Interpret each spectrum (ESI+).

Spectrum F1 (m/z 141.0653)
MID (5–30 %): 82.051; 81.045 [C4H5N2+ (loss of C2H4O2)]; 53.039 [C4H5+ (loss of C2H4N2O2)]; 108.080; 79.028 [C4H3N2+ (loss of C2H6O2)]; 68.050 [C4H6N+ (loss of C2H3NO2)]; 97.076 [C5H9N2+ (loss of CO2)]; 66.033 [C4H4N+ (loss of C2H5NO2)] | HIGH (> 30 %): 56.049 [C3H6N+ (loss of C3H3NO2)]; 54.034 [C3H4N+ (loss of C3H5NO2)]
Annotation: Likely formula C6H8N2O2 ([M+H]+, ion C6H9N2O2+). Eluted at 17 s.

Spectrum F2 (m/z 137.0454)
MID (5–30 %): 67.029 [C3H3N2+ (loss of C2H2N2O)]; 65.013 [C3HN2+ (loss of C2H4N2O)]; 82.040 [C3H4N3+ (loss of C2HNO)]; 78.032; 92.022; 51.023; 77.014 [C4HN2+ (loss of CH4N2O)]; 79.041 | HIGH (> 30 %): 55.029 [C2H3N2+ (loss of C3H2N2O)]; 60.986
Annotation: Likely formula C5H4N4O ([M+H]+, ion C5H5N4O+). Eluted at 23 s.
Structure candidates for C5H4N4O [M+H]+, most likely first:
- Hypoxanthine, Oc1ncnc2nc[nH]c12 (0.29)
- Allopurinol, Oc1ncnc2n[nH]cc12 (0.21)
- 8H-purin-2-ol, Oc1ncc2c(n1)=NCN=2 (0.06)
- 1H-imidazo[4,5-d][1,2,6]oxadiazepine, C1=NOC=Nc2nc[nH]c21 (0.04)
- none of these (0.40)

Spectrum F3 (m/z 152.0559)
MID (5–30 %): 55.934; 74.929; 54.034 [C3H4N+ (loss of C2H2N4O)]; 56.012 [C2H2NO+ (loss of C3H4N4)]; 65.996; 67.029 [C3H3N2+ (loss of C2H3N3O)]; 72.937 | HIGH (> 30 %): 55.029 [C2H3N2+ (loss of C3H3N3O)]; 53.013 [C2HN2+ (loss of C3H5N3O)]; 80.025 [C3H2N3+ (loss of C2H4N2O)]
Annotation: Composition C5H6N5O+; not identified further. Likely class: Imidazopyrimidines. Eluted at 23 s.

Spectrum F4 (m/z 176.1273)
MID (5–30 %): 56.026; 85.030; 71.048 [C4H7O+]; 74.926; 105.049; 59.072; 92.048 [C6H6N+ (loss of C2H12O3)] | HIGH (> 30 %): 60.080 [C3H10N+]; 58.066 [C3H8N+]; 106.063
Annotation: Likely formula C8H17NO3 ([M+H]+, ion C8H18NO3+). Eluted at 19 s.

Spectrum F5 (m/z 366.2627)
MID (5–30 %): 109.099; 69.070 [C5H9+]; 116.071 [C5H10NO2+]; 67.055 [C5H7+]; 55.054 [C4H7+]; 81.069 [C6H9+]; 135.114 | HIGH (> 30 %): 95.085 [C7H11+]; 107.084 [C8H11+]; 121.100 [C9H13+]
Annotation: Composition C21H36NO4+; not identified further. Eluted at 140 s.

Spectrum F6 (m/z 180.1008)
MID (5–30 %): 91.053 [C7H7+ (loss of C3H7NO2)]; 107.069; 93.060; 94.067; 134.097 [C9H12N+ (loss of CH2O2)]; 77.041 | HIGH (> 30 %): 121.090; 120.081 [C8H10N+ (loss of C2H4O2)]; 106.066 [C7H8N+ (loss of C3H6O2)]; 79.054 [C6H7+]
Annotation: Likely formula C10H13NO2 ([M+H]+, ion C10H14NO2+). Eluted at 46 s.

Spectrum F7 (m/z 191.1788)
MID (5–30 %): 109.101 [C8H13+ (loss of C6H10)]; 93.070 [C7H9+ (loss of C7H14)] | HIGH (> 30 %): 55.054 [C4H7+]; 91.055 [C7H7+]; 67.053 [C5H7+]; 77.040; 79.054 [C6H7+]; 59.034; 105.069 [C8H9+ (loss of C6H14)]; 81.072
Annotation: Composition C14H23+; not identified further. Eluted at 265 s.

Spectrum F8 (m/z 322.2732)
MID (5–30 %): 107.083; 121.099; 96.088; 93.068; 81.068; 67.053 [C5H7+]; 79.052; 135.114; 109.100 [C8H13+] | HIGH (> 30 %): 95.085 [C7H11+]
Annotation: Composition C20H36NO2+; not identified further. Eluted at 146 s.

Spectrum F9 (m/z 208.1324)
LOW (≤ 5 %): 77.037; 107.068; 51.024; 133.090; 92.047 | MID (5–30 %): 120.082; 106.064 [C7H8N+]; 122.093; 180.101 [C10H14NO2+ (loss of C2H4)] | HIGH (> 30 %): 121.090
Annotation: Composition C12H18NO2+; not identified further. Eluted at 45 s.

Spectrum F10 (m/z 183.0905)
MID (5–30 %): 114.047; 167.060 [C11H7N2+ (loss of CH4)]; 127.054 [C10H7+ (loss of C2H4N2)]; 155.071 | HIGH (> 30 %): 168.068; 115.054 [C9H7+ (loss of C3H4N2)]; 140.049 [C10H6N+ (loss of C2H5N)]; 141.056; 129.068; 128.061
Annotation: Likely formula C12H10N2 ([M+H]+, ion C12H11N2+). Likely class: Harmala alkaloids. Eluted at 60 s.
Structure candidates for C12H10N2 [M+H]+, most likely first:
- Harman, Cc1nccc2c1[nH]c1ccccc12 (0.32)
- none of these (0.68)

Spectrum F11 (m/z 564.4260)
MID (5–30 %): 282.281 [C18H36NO+]; 310.311 [C20H40NO+]; 122.003; 55.018 [C3H3O+]; 311.310; 71.086 [C5H11+]; 85.101 [C6H13+] | HIGH (> 30 %): 120.997; 57.069 [C4H9+]; 102.984 [C3H3O2S+]
Annotation: Composition C30H62NO6S+; not identified further. Eluted at 291 s.

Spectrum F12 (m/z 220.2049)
HIGH (> 30 %): 77.038 [C6H5+]; 79.054 [C6H7+]; 70.064 [C4H8N+]; 67.054 [C5H7+]; 98.098 [C6H12N+]; 65.038 [C5H5+]; 78.042; 96.081 [C6H10N+]; 81.071; 94.064 [C6H8N+]
Annotation: Composition C15H26N+; not identified further. Eluted at 116 s.

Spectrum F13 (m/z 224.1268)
HIGH (> 30 %): 122.096 [C8H12N+]; 79.053 [C6H7+]; 148.075 [C9H10NO+ (loss of C3H8O2)]; 95.082; 107.071 [C4H11O3+]; 67.052; 69.033 [C4H5O+]; 108.054; 121.089; 106.064 [C7H8N+]
Annotation: Composition C12H18NO3+; not identified further. Eluted at 131 s.

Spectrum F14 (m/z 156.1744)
MID (5–30 %): 77.037; 91.052; 56.057; 56.036; 79.052; 69.055; 55.961; 55.018 | HIGH (> 30 %): 55.054 [C4H7+]; 58.066 [C3H8N+ (loss of C7H14)]
Annotation: Composition C10H22N+; not identified further. Eluted at 80 s.

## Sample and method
Source given for the study: Marine sponges, algae and tunicates
Study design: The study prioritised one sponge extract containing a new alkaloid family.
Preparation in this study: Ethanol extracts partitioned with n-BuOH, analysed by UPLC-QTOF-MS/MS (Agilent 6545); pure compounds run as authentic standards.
Sample: method: UPLC-QTOF MS/MS, Agilent 6545; extract: n-BuOH partition of EtOH extract; material: marine sponge n-BuOH extract
Project: Marine Specimens Lab
